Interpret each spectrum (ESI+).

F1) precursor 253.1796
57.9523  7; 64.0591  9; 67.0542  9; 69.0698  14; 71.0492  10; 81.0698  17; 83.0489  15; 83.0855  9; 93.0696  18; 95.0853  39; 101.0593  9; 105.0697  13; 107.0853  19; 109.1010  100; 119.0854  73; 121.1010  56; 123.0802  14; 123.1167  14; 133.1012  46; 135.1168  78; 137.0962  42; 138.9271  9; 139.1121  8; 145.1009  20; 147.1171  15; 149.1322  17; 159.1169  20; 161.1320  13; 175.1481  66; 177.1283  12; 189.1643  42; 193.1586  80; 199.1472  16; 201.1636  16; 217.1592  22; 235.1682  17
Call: C15H25O3+; most likely C15H24O3 as [M+H]+. No structure assigned. Estimated probability 0.82. RT 10.3 min.
Peak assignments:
67.0542 C5H7+
69.0698 C5H9+
71.0492 C4H7O+
81.0698 C6H9+
83.0489 C5H7O+
83.0855 C6H11+
93.0696 C7H9+
95.0853 C7H11+
101.0593 C5H9O2+
105.0697 C8H9+
107.0853 C8H11+
109.1010 C8H13+
119.0854 C9H11+
121.1010 C9H13+
123.0802 C8H11O+
123.1167 C9H15+
133.1012 C10H13+
135.1168 C10H15+
137.0962 C9H13O+
139.1121 C9H15O+
147.1171 C11H15+
149.1322 C11H17+
159.1169 C12H15+ loss of C3H10O3
161.1320 C12H17+ loss of C3H8O3
175.1481 C13H19+ loss of C2H6O3
189.1643 C14H21+ loss of CH2O2 + H2O
193.1586 C13H21O+ loss of C2H4O2
199.1472 C15H19+ loss of 3 H2O
217.1592 C15H21O+ loss of 2 H2O
235.1682 C15H23O2+ loss of H2O

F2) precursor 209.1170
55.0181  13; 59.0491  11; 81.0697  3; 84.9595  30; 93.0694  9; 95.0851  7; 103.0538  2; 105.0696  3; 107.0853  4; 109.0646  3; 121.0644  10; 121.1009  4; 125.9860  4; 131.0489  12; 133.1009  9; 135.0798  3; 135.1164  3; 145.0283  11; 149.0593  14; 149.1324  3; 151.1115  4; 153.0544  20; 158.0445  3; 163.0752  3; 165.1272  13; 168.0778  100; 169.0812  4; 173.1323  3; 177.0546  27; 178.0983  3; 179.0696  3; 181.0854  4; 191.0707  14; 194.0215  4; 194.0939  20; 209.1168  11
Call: C12H17O3+; most likely C12H16O3 as [M+H]+. No structure assigned. Class: Phenol ethers. Estimated probability 0.97. RT 10.4 min.
Peak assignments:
55.0181 C3H3O+
59.0491 C3H7O+
93.0694 C7H9+
95.0851 C7H11+
107.0853 C8H11+
121.0644 C8H9O+ loss of C4H8O2
121.1009 C9H13+ loss of C3H4O3
131.0489 C9H7O+ loss of C3H10O2
133.1009 C10H13+ loss of C2H4O3
149.0593 C9H9O2+ loss of C3H8O
151.1115 C10H15O+ loss of C2H2O2
153.0544 C8H9O3+ loss of C4H8
165.1272 C11H17O+ loss of CO2
168.0778 C9H12O3+•
181.0854 C10H13O3+ loss of C2H4
194.0939 C11H14O3+•
209.1168 C12H17O3+ (precursor)
Ranked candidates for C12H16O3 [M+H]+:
Elemicin, C=CCc1cc(OC)c(OC)c(OC)c1 (50%)
gamma-Asarone, C=CCc1cc(OC)c(OC)cc1OC (27%)
other (23%)

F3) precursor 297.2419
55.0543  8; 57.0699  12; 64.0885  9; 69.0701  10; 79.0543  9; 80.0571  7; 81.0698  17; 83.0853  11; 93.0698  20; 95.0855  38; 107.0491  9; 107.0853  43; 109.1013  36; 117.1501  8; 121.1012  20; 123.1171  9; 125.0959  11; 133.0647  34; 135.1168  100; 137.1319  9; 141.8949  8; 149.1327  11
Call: The ion is C18H33O3+. Estimated probability 1.00. RT 10.4 min.
Peak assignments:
55.0543 C4H7+
57.0699 C4H9+
69.0701 C5H9+
79.0543 C6H7+
81.0698 C6H9+
83.0853 C6H11+
93.0698 C7H9+
95.0855 C7H11+
107.0491 C7H7O+
107.0853 C8H11+
109.1013 C8H13+
121.1012 C9H13+
123.1171 C9H15+
125.0959 C8H13O+
133.0647 C9H9O+
135.1168 C10H15+
137.1319 C10H17+
149.1327 C11H17+

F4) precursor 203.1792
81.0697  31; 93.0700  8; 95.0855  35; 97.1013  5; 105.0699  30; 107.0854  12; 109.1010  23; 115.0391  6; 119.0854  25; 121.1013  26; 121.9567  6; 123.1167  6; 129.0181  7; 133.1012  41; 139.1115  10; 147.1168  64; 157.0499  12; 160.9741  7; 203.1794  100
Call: The ion is C15H23+. Estimated probability 1.00. RT 10.4 min.
Peak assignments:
81.0697 C6H9+
93.0700 C7H9+
95.0855 C7H11+
97.1013 C7H13+
105.0699 C8H9+ loss of C7H14
107.0854 C8H11+ loss of C7H12
109.1010 C8H13+ loss of C7H10
119.0854 C9H11+ loss of C6H12
121.1013 C9H13+ loss of C6H10
123.1167 C9H15+ loss of C6H8
133.1012 C10H13+ loss of C5H10
147.1168 C11H15+ loss of C4H8
203.1794 C15H23+ (precursor)

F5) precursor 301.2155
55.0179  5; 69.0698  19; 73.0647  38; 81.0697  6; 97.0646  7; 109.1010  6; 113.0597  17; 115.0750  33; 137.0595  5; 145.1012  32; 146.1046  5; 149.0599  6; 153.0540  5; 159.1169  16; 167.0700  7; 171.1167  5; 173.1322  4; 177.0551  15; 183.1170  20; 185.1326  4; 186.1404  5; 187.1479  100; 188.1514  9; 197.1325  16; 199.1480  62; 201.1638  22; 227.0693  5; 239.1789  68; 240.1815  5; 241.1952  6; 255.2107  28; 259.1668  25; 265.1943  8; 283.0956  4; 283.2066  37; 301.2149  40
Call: The ion is C20H29O2+. Estimated probability 1.00. RT 10.5 min.
Peak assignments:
55.0179 C3H3O+
69.0698 C5H9+
73.0647 C4H9O+
81.0697 C6H9+
97.0646 C6H9O+
109.1010 C8H13+
113.0597 C6H9O2+
115.0750 C6H11O2+
137.0595 C8H9O2+
145.1012 C11H13+
149.0599 C9H9O2+
159.1169 C12H15+
171.1167 C13H15+
173.1322 C13H17+
183.1170 C14H15+
185.1326 C14H17+
187.1479 C14H19+
197.1325 C15H17+
199.1480 C15H19+
201.1638 C15H21+
239.1789 C18H23+ loss of C2H6O2
241.1952 C18H25+ loss of C2H4O2
255.2107 C19H27+ loss of CH2O2
265.1943 C20H25+ loss of 2 H2O
283.2066 C20H27O+ loss of H2O
301.2149 C20H29O2+ (precursor)

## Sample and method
Organisms in the study include: Aspergillaceae sp., Meruliaceae sp.
Mass spectrometer: Q Exactive Plus
Preparation in this study: Swabs extracted in ethanol, dried and reconstituted in 5% acetonitrile/water with 0.1% formic acid; wood shavings (20 mg) extracted in 50/50 methanol/water overnight; reversed-phase LC-MS/MS on Q Exactive Plus.
Extract: 50/50 methanol/water
Material: unwetted wood shavings
Dataset: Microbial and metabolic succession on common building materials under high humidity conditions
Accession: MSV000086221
